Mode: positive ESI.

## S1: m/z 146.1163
84.0442;3 (C4H6NO+ loss of C3H10O) / 84.0815;4 (C5H10N+ loss of C2H6O2) / 87.0441;8 (C4H7O2+ loss of C3H9N) / 102.0289;1 / 102.0551;3 (C4H8NO2+ loss of C3H8) / 128.0787;1 /
128.1047;1 / 129.1013;1 / 130.0464;4 / 130.0853;7 (C6H12NO2+ loss of CH4) / 131.0876;1 / 146.1163;100 (C7H16NO2+ precursor)
Assignment: The ion is C7H16NO2+. RT = 0.3 min

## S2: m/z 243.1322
83.0582;18 / 84.0456;38 / 86.0990;20 / 132.1003;76 (C6H14NO2+ loss of C5H5NO2) / 143.1235;11 / 147.1145;16 /
160.9637;10 / 166.0852;17 (C9H12NO2+ loss of C2H7NO2) / 169.1369;14 / 173.9789;11 / 181.1095;10 (C10H15NO2+•) / 195.1125;11 (C10H15N2O2+ loss of CH4O2) /
197.1269;100 (C10H17N2O2+ loss of CH2O2) / 200.1336;16 / 200.1734;11 / 225.1218;14 (C11H17N2O3+ loss of H2O) / 235.1238;15 / 243.1335;87 (C11H19N2O4+ precursor)
Assignment: Likely formula C11H18N2O4 ([M+H]+, ion C11H19N2O4+). Likely class: Carboxylic acids and derivatives. RT = 1.5 min.
Ranked candidates for C11H18N2O4 [M+H]+: 38% Pyroglutamylleucine, CC(C)CC(NC(=O)C1CCC(=O)N1)C(=O)O | 7% PyroglutamylIsoleucine, CCC(C)C(NC(=O)C1CCC(=O)N1)C(=O)O | 55% none of these

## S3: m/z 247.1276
84.0809;12 (C5H10N+ loss of C5H9NO5) / 86.0967;44 (C5H12N+ loss of C5H7NO5) / 87.0569;12 / 88.0413;23 / 124.0399;16 (C6H6NO2+ loss of C4H13NO3) / 129.1008;14 (C6H13N2O+ loss of C4H6O4) /
132.1004;58 (C6H14NO2+ loss of C4H5NO3) / 141.1015;28 (C7H13N2O+ loss of C3H6O4) / 166.0864;17 (C9H12NO2+ loss of CH7NO3) / 171.1092;14 / 183.1118;14 (C9H15N2O2+ loss of CH2O2 + H2O) / 187.1092;15 /
189.1246;20 / 201.1238;36 (C9H17N2O3+ loss of CH2O2) / 203.1234;15 / 212.0880;25 / 229.1181;53 (C10H17N2O4+ loss of H2O) / 247.1279;100 (C10H19N2O5+ precursor)
Assignment: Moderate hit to aspartylleucine, CC(C)CC(NC(=O)C(N)CC(=O)O)C(=O)O; C10H18N2O5 as [M+H]+. The formula is firmer than the structure. RT = 1.6 min

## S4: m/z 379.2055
150.0912;23 (C9H12NO+) / 180.0987;8 / 182.1172;7 (C10H16NO2+ loss of C6H15NO6) / 198.1105;36 (C10H16NO3+ loss of C6H15NO5) / 216.1209;52 (C10H18NO4+ loss of C6H13NO4) / 217.1536;22 (C10H21N2O3+ loss of C6H10O5) /
244.1185;9 (C11H18NO5+ loss of C5H13NO3) / 295.1626;80 (C15H23N2O4+ loss of CH8O4) / 296.1691;11 (C12H26NO7+ loss of C4H5NO) / 297.1408;11 / 325.1750;18 (C16H25N2O5+ loss of 3 H2O) / 343.1826;86 (C16H27N2O6+ loss of 2 H2O) /
344.1881;14 / 345.1668;10 (C15H25N2O7+ loss of CH6O) / 361.1960;62 (C16H29N2O7+ loss of H2O) / 362.1952;11 / 377.1930;12 / 379.2068;100 (C16H31N2O8+ precursor)
Assignment: Likely formula C16H30N2O8 ([M+H]+, ion C16H31N2O8+). Likely class: Carboxylic acids and derivatives. RT = 1.6 min.
Ranked candidates for C16H30N2O8 [M+H]+: 15% CC(C)C(NC(=O)C(NCC(=O)C(O)C(O)C(O)CO)C(C)C)C(=O)O (in silico) | 4% CC(C)C(NC(=O)C(NCC1(O)OCC(O)C(O)C1O)C(C)C)C(=O)O (in silico) | 81% none of these

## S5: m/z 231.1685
86.0972;88 (C5H12N+ loss of C6H11NO3) / 132.1016;7 / 185.1639;7 (C10H21N2O+ loss of CH2O2) / 187.1424;6 (C9H19N2O2+ loss of C2H4O) / 215.1401;5 / 231.1684;100 (C11H23N2O3+ precursor)
Assignment: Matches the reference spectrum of H-Ile-Val-OH. Formula C11H22N2O3, ion [M+H]+, structure CC(CC)C(N)C(=O)NC(C(=O)O)C(C)C. Alternative with the same formula: CCCCNCC(=O)NC(C(=O)O)C(C)C. RT = 1.6 min

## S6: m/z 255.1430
120.0809;4 (C8H10N+ loss of C3H9N3O3) / 167.0892;8 / 167.1183;8 (C9H15N2O+ loss of C2H4N2O2) / 195.1123;55 (C10H15N2O2+ loss of CH4N2O) / 196.1146;10 / 238.1163;100 (C11H16N3O3+ loss of NH3) /
239.1153;9
Assignment: Likely formula C11H18N4O3 ([M+H]+, ion C11H19N4O3+). RT = 1.7 min.
Ranked candidates for C11H18N4O3 [M+H]+: 22% NC(=O)NCCCC1NC(=O)C2CCCN2C1=O (in silico) | 78% none of these

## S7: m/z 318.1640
86.0968;41 (C5H12N+) / 102.0557;14 (C4H8NO2+) / 132.1006;60 (C6H14NO2+ loss of C7H10N2O4) / 141.0641;21 (C6H9N2O2+ loss of C7H15NO4) / 143.1176;12 (C7H15N2O+ loss of C6H9NO5) / 158.0914;15 (C6H12N3O2+ loss of C7H12O4) /
159.0741;60 / 173.1265;14 (C8H17N2O2+ loss of C5H7NO4) / 186.0863;24 (C7H12N3O3+ loss of C6H12O3) / 187.0695;100 (C7H11N2O4+ loss of C6H13NO2) / 188.0714;11 / 201.1206;22 /
203.1389;12 (C9H19N2O3+ loss of C4H5NO3) / 299.1667;20 / 300.1496;19 / 316.1411;11 / 316.1848;12 / 318.1612;32 (C13H24N3O6+ precursor)
Assignment: Likely formula C13H23N3O6 ([M+H]+, ion C13H24N3O6+). RT = 1.8 min.
Ranked candidates for C13H23N3O6 [M+H]+: 8% Glu-Gly-Ile, CCC(C)C(NC(=O)CNC(=O)C(N)CCC(=O)O)C(=O)O | 3% Gly-Glu-Leu, CC(C)CC(NC(=O)C(CCC(=O)O)NC(=O)CN)C(=O)O | 89% none of these

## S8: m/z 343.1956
86.0959;100 (C5H12N+) / 110.0716;21 (C5H8N3+) / 116.0694;41 (C5H10NO2+) / 127.0863;20 (C6H11N2O+) / 155.1148;24 / 199.1788;41 (C11H23N2O+ loss of C4H4N2O4) /
200.1363;68 / 209.0897;21 (C10H13N2O3+ loss of C5H14N2O2) / 211.1055;19 (C10H15N2O3+ loss of C5H12N2O2) / 212.1024;33 (C9H14N3O3+ loss of C6H13NO2) / 215.1394;23 (C10H19N2O3+ loss of C5H8N2O2) / 227.1729;100 (C12H23N2O2+ loss of C3H4N2O3) /
228.1335;97 (C10H18N3O3+ loss of C5H9NO2) / 229.1497;69 / 324.1903;22 / 326.1684;40 (C15H24N3O5+ loss of NH3) / 341.6764;20 / 343.1970;62 (C15H27N4O5+ precursor)
Assignment: Tentative composition C15H27N4O5+. RT = 2.1 min.
Ranked candidates for C15H26N4O5 [M+H]+: 19% Asn-Ile-Pro, CCC(C)C(NC(=O)C(N)CC(N)=O)C(=O)N1CCCC1C(=O)O | 15% Leu-Asn-Pro, CC(C)CC(N)C(=O)NC(CC(N)=O)C(=O)N1CCCC1C(=O)O | 9% Asn-Leu-Pro, CC(C)CC(NC(=O)C(N)CC(N)=O)C(=O)N1CCCC1C(=O)O | 57% none of these

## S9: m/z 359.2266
86.0975;70 / 116.0704;50 (C5H10NO2+) / 117.0372;26 / 118.0845;29 / 129.1031;33 / 132.1011;100 (C6H14NO2+) /
182.1283;48 (C9H16N3O+ loss of C7H15NO4) / 183.1117;94 (C9H15N2O2+ loss of C7H16N2O3) / 196.1441;30 (C10H18N3O+ loss of C6H13NO4) / 197.1270;63 (C10H17N2O2+ loss of C6H14N2O3) / 200.1372;51 (C9H18N3O2+ loss of C7H13NO3) / 201.1237;32 (C9H17N2O3+ loss of C7H14N2O2) /
229.1177;30 (C10H17N2O4+ loss of C6H14N2O) / 229.1520;39 (C11H21N2O3+ loss of C5H10N2O2) / 242.1490;28 (C11H20N3O3+ loss of C5H11NO2) / 341.2183;100 (C16H29N4O4+ loss of H2O) / 342.2032;56 (C16H28N3O5+ loss of NH3) / 359.2293;83 (C16H31N4O5+ precursor)
Assignment: Likely formula C16H30N4O5 ([M+H]+, ion C16H31N4O5+). RT = 2.1 min

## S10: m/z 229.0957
84.0807;4 / 86.0969;14 / 116.0704;6 / 122.9962;4 / 129.1037;8 / 142.0626;5 /
144.0794;4 (C10H10N+ loss of C3H3NO2) / 147.1141;5 / 166.0798;4 / 168.0670;5 / 182.0759;6 / 183.0909;72 (C12H11N2+ loss of CH2O2) /
184.0970;10 / 205.0365;4 / 208.9751;4 / 214.0730;4 / 214.1052;5 / 229.0948;100 (C13H13N2O2+ precursor)
Assignment: Likely formula C13H12N2O2 ([M+H]+, ion C13H13N2O2+). RT = 2.3 min

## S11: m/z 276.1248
86.0972;25 / 107.0861;9 (C8H11+ loss of C4H11NO4S) / 113.0597;7 (C6H9O2+ loss of C6H13NO2S) / 120.0795;26 / 121.0636;17 (C8H9O+ loss of C4H13NO3S) / 135.0804;53 (C9H11O+ loss of C3H11NO3S) /
136.0755;7 / 153.0923;9 / 163.0721;26 / 181.0849;28 (C10H13O3+ loss of C2H9NOS) / 199.0957;16 (C10H15O4+ loss of C2H7NS) / 213.0894;8 /
220.1342;9 (C10H22NO2S+ loss of C2O2) / 229.1379;7 / 239.1320;7 / 259.0985;100 (C12H19O4S+ loss of NH3) / 260.1031;11 / 276.1263;47 (C12H22NO4S+ precursor)
Assignment: The ion is C12H22NO4S+. RT = 2.3 min

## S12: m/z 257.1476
87.0475;12 / 98.0597;78 (C5H8NO+ loss of C7H13NO3) / 126.0543;86 (C6H8NO2+ loss of C6H13NO2) / 129.0716;10 / 130.0630;13 / 130.0892;17 /
139.0854;11 (C7H11N2O+ loss of C5H10O3) / 154.1210;27 (C9H16NO+ loss of C3H5NO3) / 155.1279;14 / 187.1078;12 (C8H15N2O3+ loss of C4H6O) / 193.0840;17 (C11H13O3+ loss of CH8N2O) / 196.0263;10 /
211.1424;100 (C11H19N2O2+ loss of CH2O2) / 212.1258;19 (C11H18NO3+ loss of CH3NO) / 233.0885;12 / 239.1334;21 / 240.0340;11 / 249.0399;16
Assignment: Likely formula C12H20N2O4 ([M+H]+, ion C12H21N2O4+). Likely class: Carboxylic acids and derivatives. RT = 2.5 min

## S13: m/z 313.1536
120.0805;100 (C8H10N+ loss of C10H11NO3) / 121.0840;14 / 166.0852;8 (C9H12NO2+ loss of C9H9NO) / 313.1539;45 (C18H21N2O3+ precursor)
Assignment: Phe-Phe, NC(Cc1ccccc1)C(=O)NC(Cc1ccccc1)C(=O)O or a close isomer (C18H20N2O3, [M+H]+). Likely class: Carboxylic acids and derivatives. RT = 2.8 min.
Ranked candidates for C18H20N2O3 [M+H]+: 93% Phe-Phe, NC(Cc1ccccc1)C(=O)NC(Cc1ccccc1)C(=O)O | 7% none of these

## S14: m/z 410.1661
86.0964;8 (C5H12N+) / 120.0808;8 (C8H10N+) / 121.0851;4 / 128.1053;4 (C7H14NO+) / 136.0745;5 (C8H10NO+) / 181.1359;4 /
210.1075;5 (C6H16N3O5+) / 215.1351;4 / 223.1555;7 (C13H21NO2+•) / 233.1566;6 / 251.1506;5 (C15H20N2Na+ loss of C5H5NO5) / 267.1103;7 /
287.1047;5 (C18H16NaO2+ loss of C2H9N3O3) / 313.1134;23 (C15H18N2NaO4+ loss of C5H7NO) / 326.1566;5 (C17H23N2NaO3+•) / 392.1513;4 / 408.1947;8 / 410.1689;100 (C20H25N3NaO5+ precursor)
Assignment: Likely formula C20H25N3O5 ([M+Na]+, ion C20H25N3NaO5+). Another ion of the same compound would help confirm this. RT = 3.2 min

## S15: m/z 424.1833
86.0974;13 / 116.0697;8 (C5H10NO2+) / 120.0803;5 (C8H10N+) / 124.0748;5 (C7H10NO+) / 155.0840;5 (C12H11+) / 180.1006;12 (C10H14NO2+) /
243.1011;5 (C15H15O3+ loss of C6H12N3NaO2) / 281.1236;12 (C15H18N2NaO2+ loss of C6H9NO3) / 303.1655;11 (C15H24N2NaO3+ loss of C6H3NO2) / 313.1454;5 / 327.1317;29 / 328.1294;5 /
365.1841;5 (C20H26N2NaO3+ loss of CHNO2) / 386.2397;5 / 390.1983;5 / 392.1692;5 / 422.2064;8 / 424.1831;100 (C21H27N3NaO5+ precursor)
Assignment: Likely formula C21H27N3O5 ([M+Na]+, ion C21H27N3NaO5+). Likely class: Polypeptides. Another ion of the same compound would help confirm this. RT = 3.3 min

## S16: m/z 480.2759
126.0206;76 (C2H8NO3S+) / 131.0831;12 / 159.1135;13 / 161.1361;19 (C9H21S+) / 175.1094;17 / 177.1293;22 (C9H21OS+) /
199.1412;12 / 209.1277;20 / 211.1452;16 / 213.1236;13 / 213.1622;28 (C16H21+) / 227.1369;15 /
319.2408;29 (C24H31+ loss of C2H11NO5S) / 337.2499;28 (C24H33O+ loss of C2H9NO4S) / 355.2648;17 (C21H39O2S+ loss of C5H3NO3) / 462.2688;90 (C26H40NO4S+ loss of H2O) / 463.2654;39 / 480.2784;100 (C26H42NO5S+ precursor)
Assignment: The ion is C26H42NO5S+. Likely class: Steroids and steroid derivatives. Possibly formed in the source. RT = 3.7 min

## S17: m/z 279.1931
101.0747;11 / 121.0997;19 (C9H13+ loss of C8H14O3) / 129.0699;16 (C10H9+ loss of C7H18O3) / 145.0987;13 / 149.0219;11 / 154.0605;11 /
159.1163;20 (C12H15+ loss of C5H12O3) / 167.1060;13 (C10H15O2+ loss of C7H12O) / 185.1259;12 / 215.1779;100 (C16H23+ loss of CH2O2 + H2O) / 216.1764;11 / 227.1023;13 /
233.1874;17 (C16H25O+ loss of CH2O2) / 256.1129;11 / 261.1818;37 (C17H25O2+ loss of H2O) / 262.1904;18 (C17H26O2+•) / 266.0886;12 / 279.1943;28 (C17H27O3+ precursor)
Assignment: The ion is C17H27O3+. RT = 3.9 min

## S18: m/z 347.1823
117.0700;15 (C9H9+) / 146.1004;10 / 159.0910;15 / 173.0940;11 / 174.0732;10 / 185.0951;16 (C13H13O+ loss of C7H14O4) /
201.0889;55 (C13H13O2+ loss of C7H14O3) / 211.1125;10 / 213.0904;10 (C14H13O2+ loss of C6H14O3) / 219.1052;15 / 227.1084;23 / 285.1818;10 (C19H25O2+ loss of CH2O3) /
301.1824;14 / 311.2131;11 / 329.1735;79 (C20H25O4+ loss of H2O) / 330.1792;14 / 331.1870;15 / 347.1822;100 (C20H27O5+ precursor)
Assignment: The ion is C20H27O5+. RT = 4.1 min

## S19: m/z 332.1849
129.0679;9 / 171.1095;8 / 175.1107;11 (C12H15O+ loss of C7H11NO3) / 198.0907;10 (C13H12NO+ loss of C6H14O3) / 211.1099;20 (C15H15O+ loss of C4H11NO3) / 211.1465;9 (C16H19+ loss of C3H7NO4) /
212.1049;8 (C14H14NO+ loss of C5H12O3) / 251.1653;9 / 267.1720;33 / 269.1870;34 / 271.2042;8 / 285.1821;21 /
287.2004;10 / 313.1754;15 / 314.1717;100 (C19H24NO3+ loss of H2O) / 315.1860;17 / 317.2115;8 / 332.1842;86 (C19H26NO4+ precursor)
Assignment: The ion is C19H26NO4+. RT = 4.2 min

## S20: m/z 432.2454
99.0833;3 / 120.0811;2 (C8H10N+) / 174.0571;2 / 180.0909;3 / 229.1525;2 / 236.1227;6 (C8H18N3O5+ loss of C13H17Na) /
251.1783;2 (C19H23+ loss of C2H12N3NaO5) / 266.0951;3 / 289.1847;6 / 327.1541;3 (C18H24NaO4+ loss of C3H11N3O) / 335.1924;21 (C16H28N2NaO4+ loss of C5H7NO) / 336.1978;5 /
385.1836;2 / 399.2852;2 / 404.2558;5 / 415.1811;2 / 430.2746;5 / 432.2471;100 (C21H35N3NaO5+ precursor)
Assignment: Likely formula C21H35N3O5 ([M+Na]+, ion C21H35N3NaO5+). Another ion of the same compound would help confirm this. RT = 4.3 min

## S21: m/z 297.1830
107.0858;9 (C8H11+ loss of C12H14O2) / 142.0764;7 / 165.0685;12 (C13H9+ loss of C7H16O2) / 167.0850;26 (C13H11+ loss of C7H14O2) / 169.1000;11 (C13H13+ loss of C7H12O2) / 173.1357;8 /
179.0840;8 (C14H11+ loss of C6H14O2) / 181.1008;18 (C14H13+ loss of C6H12O2) / 195.1145;8 (C15H15+ loss of C5H10O2) / 199.1513;10 / 209.1323;47 (C16H17+ loss of C4H8O2) / 210.1327;15 /
211.1377;8 / 224.1499;8 / 251.1778;100 (C19H23+ loss of CH2O2) / 252.1830;12 / 269.1889;10 (C19H25O+ loss of CO) / 297.1839;84 (C20H25O2+ precursor)
Assignment: The ion is C20H25O2+. RT = 4.3 min

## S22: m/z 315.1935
157.1015;5 (C12H13+ loss of C8H14O3) / 181.1004;9 (C14H13+ loss of C6H14O3) / 193.1016;5 / 195.1160;22 (C15H15+ loss of C5H12O3) / 196.1177;6 / 209.1292;7 /
213.1215;7 / 223.1482;5 (C17H19+ loss of C3H8O3) / 251.1799;34 (C19H23+ loss of CH2O2 + H2O) / 252.1830;9 / 267.1733;5 (C19H23O+ loss of CH4O2) / 269.1877;100 (C19H25O+ loss of CH2O2) /
270.1930;26 / 271.1950;5 / 279.1724;5 (C20H23O+ loss of 2 H2O) / 297.1845;18 (C20H25O2+ loss of H2O) / 298.1881;5 / 315.1924;67 (C20H27O3+ precursor)
Assignment: The ion is C20H27O3+. Likely class: Prenol lipids. RT = 4.7 min

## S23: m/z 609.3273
148.0743;18 (C9H10NO+) / 150.0900;34 (C9H12NO+) / 166.0851;51 (C9H12NO2+) / 168.0992;35 (C7H12N4O+•) / 180.1015;20 (C10H14NO2+) / 273.1595;8 (C16H21N2O2+) /
275.1760;14 (C16H23N2O2+) / 291.1681;32 (C16H23N2O3+) / 293.1843;73 (C16H25N2O3+) / 294.1848;10 / 302.1567;8 / 303.1701;15 (C17H23N2O3+) /
341.1441;7 (C14H21N4O6+) / 347.1561;9 / 355.2634;9 (C24H35O2+) / 359.1605;7 / 607.3121;29 / 609.3276;100 (C33H45N4O7+ precursor)
Assignment: Likely formula C33H44N4O7 ([M+H]+, ion C33H45N4O7+). Likely class: Tetrapyrroles and derivatives. RT = 5.0 min

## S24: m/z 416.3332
85.0289;17 (C4H5O2+) / 95.0862;4 (C7H11+) / 121.1010;3 (C9H13+) / 125.0958;4 (C8H13O+) / 131.0838;4 (C10H11+) / 144.1028;4 /
157.0996;3 (C12H13+) / 185.1296;3 / 213.1675;5 / 219.2068;4 / 253.1953;3 / 339.2470;4 /
397.2599;4 / 397.3103;31 / 398.3131;10 / 414.2655;4 / 414.3116;3 / 416.3356;100 (C23H46NO5+ precursor)
Assignment: Level 3: CAR 16:0;O | C23H45NO5 | [M+H]+. RT = 5.7 min

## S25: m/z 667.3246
105.0684;10 (C8H9+) / 119.0851;12 / 129.0682;13 (C10H9+) / 131.0822;10 (C5H11N2O2+) / 162.0217;24 / 189.0348;17 /
203.0478;10 / 257.0609;31 / 269.0520;13 / 305.0809;14 / 323.0955;12 / 631.3084;22 (C36H41F2N4O4+ loss of 2 H2O) /
632.3099;10 / 649.3148;62 (C36H43F2N4O5+ loss of H2O) / 650.3201;14 / 664.3969;10 / 665.3378;10 / 667.3237;100 (C36H45F2N4O6+ precursor)
Assignment: Best formula C36H44F2N4O6 as [M+H]+; not identified further. RT = 6.4 min

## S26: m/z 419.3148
119.0857;9 (C9H11+) / 133.1008;7 (C10H13+) / 147.1159;13 (C11H15+) / 149.1315;8 (C11H17+) / 159.1150;18 (C12H15+) / 161.1319;17 (C12H17+) /
173.1317;7 (C13H17+) / 199.1463;7 (C15H19+) / 213.1626;7 (C16H21+) / 235.1681;6 (C15H23O2+ loss of C11H20O2) / 319.2397;8 (C24H31+ loss of C2H12O4) / 337.2513;25 (C24H33O+ loss of C2H10O3) /
355.2628;19 (C24H35O2+ loss of C2H8O2) / 371.2921;11 / 383.2928;100 (C26H39O2+ loss of 2 H2O) / 384.2967;21 / 401.3031;85 (C26H41O3+ loss of H2O) / 402.3079;19
Assignment: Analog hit: Muricholic acid | CC(CCC(=O)O)C1CCC2C3C(O)C(O)C4CC(O)CCC4(C)C3CCC12C | [M+H-H2O]+ | delta +28.0313 | +C2H4. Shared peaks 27, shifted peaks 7. Ion formula C26H43O4+. The scaffold is a hypothesis. RT = 6.5 min

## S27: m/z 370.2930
85.0292;47 (C4H5O2+) / 86.0358;3 / 97.0686;3 / 103.0398;4 / 109.0995;3 (C8H13+) / 121.1027;6 /
135.0805;3 (C9H11O+) / 135.1189;5 / 144.1042;6 / 163.1405;3 / 177.1267;5 (C12H17O+ loss of C9H23NO3) / 211.2005;3 /
268.2626;19 (C17H34NO+ loss of C4H6O3) / 311.2176;8 / 335.2147;5 / 364.2397;3 / 368.2260;6 / 370.2916;100 (C21H40NO4+ precursor)
Assignment: The ion is C21H40NO4+. RT = 6.6 min

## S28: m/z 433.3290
81.0723;9 / 121.1021;12 / 135.1170;14 (C10H15+) / 175.1471;7 (C13H19+) / 193.1245;12 / 206.1683;7 /
237.2192;10 (C16H29O+ loss of C11H16O3) / 319.2249;10 (C20H31O3+ loss of C7H14O) / 396.3029;16 (C27H40O2+•) / 401.1335;7 / 413.3004;12 / 414.2947;9 /
414.3425;9 / 415.3159;100 (C27H43O3+ loss of H2O) / 416.3410;11 / 428.2472;10 / 431.2718;23 / 431.3665;9
Assignment: The ion is C27H45O4+. RT = 6.6 min

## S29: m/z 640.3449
140.0705;5 (C7H10NO2+) / 152.0690;11 (C8H10NO2+) / 188.0894;20 / 206.1016;3 (C8H16NO5+) / 294.0718;5 (C10H17NO7P+) / 337.2718;35 (C21H37O3+) /
338.2770;11 / 538.2925;4 / 556.2990;22 (C28H47NO8P+ loss of CH8O4) / 557.3071;5 (C25H50O11P+ loss of C4H5NO) / 586.3121;5 (C29H49NO9P+ loss of 3 H2O) / 604.3182;19 (C29H51NO10P+ loss of 2 H2O) /
605.3190;6 / 622.3329;22 (C29H53NO11P+ loss of H2O) / 623.3343;7 / 637.3649;3 / 638.3620;4 / 640.3430;100 (C29H55NO12P+ precursor)
Assignment: Likely formula C29H54NO12P ([M+H]+, ion C29H55NO12P+). Likely class: Glycerophospholipids. RT = 7.0 min.
Ranked candidates for C29H54NO12P [M+H]+: 44% CCCCCC=CCC=CCCCCCCCC(=O)OCC(O)COP(=O)(O)OCCNCC1(O)OCC(O)C(O)C1O | 27% CCCCCC=CCC=CCCCCCCCC(=O)OC(CO)COP(=O)(O)OCCNCC1(O)OCC(O)C(O)C1O | 6% Hexosyl LPE 18:2, CCCCCC=CCC=CCCCCCCCC(=O)OC(CO)COP(=O)(O)OCCNC1OC(CO)C(O)C(O)C1O | 23% none of these

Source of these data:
Sample origin: Mus musculus
Mass spectrometer: maXis
Preparation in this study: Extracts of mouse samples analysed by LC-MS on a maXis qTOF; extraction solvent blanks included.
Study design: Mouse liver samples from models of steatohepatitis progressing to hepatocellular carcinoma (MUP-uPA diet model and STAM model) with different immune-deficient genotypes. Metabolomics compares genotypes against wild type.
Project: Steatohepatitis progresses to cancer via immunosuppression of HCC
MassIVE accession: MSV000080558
